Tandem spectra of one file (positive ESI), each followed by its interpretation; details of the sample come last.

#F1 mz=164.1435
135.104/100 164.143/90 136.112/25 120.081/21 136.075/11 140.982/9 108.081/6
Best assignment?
C11H18N+; most likely C11H17N as [M+H]+. No structure assigned. Likely class: Benzene and substituted derivatives. tR 2.6 min.
Chance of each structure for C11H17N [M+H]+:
N,N-diethyl-3-methylaniline, CCN(CC)c1cccc(C)c1, p=0.48
N,N-diethyl-4-methylaniline, CCN(CC)c1ccc(C)cc1, p=0.04
something else, p=0.48
Annotated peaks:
m/z 164.143 precursor
m/z 136.112 C9H14N+
m/z 135.104 C9H13N+•
m/z 120.081 C8H10N+
m/z 108.081 C7H10N+

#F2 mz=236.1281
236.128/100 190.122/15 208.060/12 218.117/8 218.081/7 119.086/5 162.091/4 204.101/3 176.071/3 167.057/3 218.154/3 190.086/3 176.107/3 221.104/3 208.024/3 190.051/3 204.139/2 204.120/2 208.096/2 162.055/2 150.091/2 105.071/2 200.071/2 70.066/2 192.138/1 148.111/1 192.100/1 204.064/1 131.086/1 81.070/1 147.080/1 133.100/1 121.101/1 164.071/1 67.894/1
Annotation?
Ion formula C13H18NO3+; adduct and structure open. tR 2.5 min.
Annotated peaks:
m/z 236.128 precursor
m/z 221.104 C12H15NO3+•
m/z 218.117 C13H16NO2+
m/z 192.138 C12H18NO+
m/z 190.122 C12H16NO+
m/z 190.086 C11H12NO2+
m/z 176.107 C11H14NO+
m/z 176.071 C10H10NO2+
m/z 167.057 C8H9NO3+•
m/z 164.071 C9H10NO2+
m/z 162.091 C10H12NO+
m/z 162.055 C9H8NO2+
m/z 150.091 C9H12NO+
m/z 147.080 C10H11O+
m/z 131.086 C10H11+
m/z 121.101 C9H13+
m/z 119.086 C9H11+
m/z 105.071 C8H9+
m/z 81.070 C6H9+
m/z 70.066 C4H8N+

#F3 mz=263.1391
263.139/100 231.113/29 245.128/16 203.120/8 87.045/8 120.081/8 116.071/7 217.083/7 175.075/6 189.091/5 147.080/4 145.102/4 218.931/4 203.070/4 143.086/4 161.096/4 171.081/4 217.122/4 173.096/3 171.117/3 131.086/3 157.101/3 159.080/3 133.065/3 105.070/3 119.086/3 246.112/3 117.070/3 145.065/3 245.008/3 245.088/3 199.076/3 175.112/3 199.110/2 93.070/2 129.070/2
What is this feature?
Ion formula C14H19N2O3+; adduct and structure open. tR 2.4 min.
Annotated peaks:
m/z 263.139 precursor
m/z 231.113 C13H15N2O2+
m/z 203.070 C12H11O3+
m/z 199.076 C13H11O2+
m/z 189.091 C12H13O2+
m/z 175.112 C12H15O+
m/z 171.117 C13H15+
m/z 171.081 C12H11O+
m/z 161.096 C11H13O+
m/z 159.080 C11H11O+
m/z 157.101 C12H13+
m/z 147.080 C10H11O+
m/z 145.102 C11H13+
m/z 145.065 C10H9O+
m/z 143.086 C11H11+
m/z 133.065 C9H9O+
m/z 131.086 C10H11+
m/z 129.070 C10H9+
m/z 120.081 C8H10N+
m/z 119.086 C9H11+
m/z 117.070 C9H9+
m/z 116.071 C5H10NO2+
m/z 105.070 C8H9+
m/z 93.070 C7H9+
m/z 87.045 C4H7O2+

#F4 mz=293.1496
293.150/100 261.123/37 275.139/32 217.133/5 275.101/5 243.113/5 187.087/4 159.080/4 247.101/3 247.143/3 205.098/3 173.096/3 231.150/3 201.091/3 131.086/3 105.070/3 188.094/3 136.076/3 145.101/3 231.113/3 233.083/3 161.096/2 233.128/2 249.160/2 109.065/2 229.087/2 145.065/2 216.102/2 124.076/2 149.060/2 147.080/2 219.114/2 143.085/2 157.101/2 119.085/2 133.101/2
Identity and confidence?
Ion formula C15H21N2O4+; adduct and structure open. tR 2.5 min.
Annotated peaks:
m/z 293.150 precursor
m/z 261.123 C14H17N2O3+
m/z 249.160 C14H21N2O2+
m/z 243.113 C14H15N2O2+
m/z 233.128 C13H17N2O2+
m/z 231.150 C14H19N2O+
m/z 231.113 C13H15N2O2+
m/z 229.087 C14H13O3+
m/z 219.114 C12H15N2O2+
m/z 217.133 C13H17N2O+
m/z 216.102 C13H14NO2+
m/z 205.098 C11H13N2O2+
m/z 201.091 C13H13O2+
m/z 187.087 C11H11N2O+
m/z 173.096 C12H13O+
m/z 161.096 C11H13O+
m/z 159.080 C11H11O+
m/z 157.101 C12H13+
m/z 149.060 C9H9O2+
m/z 147.080 C10H11O+
m/z 145.101 C11H13+
m/z 145.065 C10H9O+
m/z 143.085 C11H11+
m/z 136.076 C8H10NO+
m/z 133.101 C10H13+
m/z 131.086 C10H11+
m/z 124.076 C7H10NO+
m/z 119.085 C9H11+
m/z 109.065 C7H9O+
m/z 105.070 C8H9+

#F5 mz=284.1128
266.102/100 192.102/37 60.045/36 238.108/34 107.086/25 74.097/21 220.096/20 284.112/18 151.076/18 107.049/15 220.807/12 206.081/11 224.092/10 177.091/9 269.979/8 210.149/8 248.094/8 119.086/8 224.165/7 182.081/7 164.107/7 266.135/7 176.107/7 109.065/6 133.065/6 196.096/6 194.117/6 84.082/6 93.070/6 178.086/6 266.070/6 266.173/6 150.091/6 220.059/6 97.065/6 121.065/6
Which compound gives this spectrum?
C13H18NO6+; most likely C13H17NO6 as [M+H]+. No structure assigned. tR 2.4 min.
Annotated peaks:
m/z 284.112 precursor
m/z 266.102 C13H16NO5+
m/z 238.108 C12H16NO4+
m/z 224.092 C11H14NO4+
m/z 206.081 C11H12NO3+
m/z 194.117 C11H16NO2+
m/z 192.102 C11H14NO2+
m/z 182.081 C9H12NO3+
m/z 178.086 C10H12NO2+
m/z 177.091 C11H13O2+
m/z 176.107 C11H14NO+
m/z 164.107 C10H14NO+
m/z 151.076 C9H11O2+
m/z 150.091 C9H12NO+
m/z 133.065 C9H9O+
m/z 121.065 C8H9O+
m/z 119.086 C9H11+
m/z 109.065 C7H9O+
m/z 107.086 C8H11+
m/z 107.049 C7H7O+
m/z 97.065 C6H9O+
m/z 93.070 C7H9+
m/z 84.082 C5H10N+
m/z 74.097 C4H12N+
m/z 60.045 C2H6NO+

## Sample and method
Source given for the study: environmental samples
Mass spectrometer: Q Exactive HF
Preparation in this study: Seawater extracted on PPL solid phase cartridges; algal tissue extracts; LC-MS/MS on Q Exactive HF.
Material: seawater dissolved organic matter
Extract: PPL solid phase extraction
Setting: kelp forest site 2
Water position: Mid_water
Study: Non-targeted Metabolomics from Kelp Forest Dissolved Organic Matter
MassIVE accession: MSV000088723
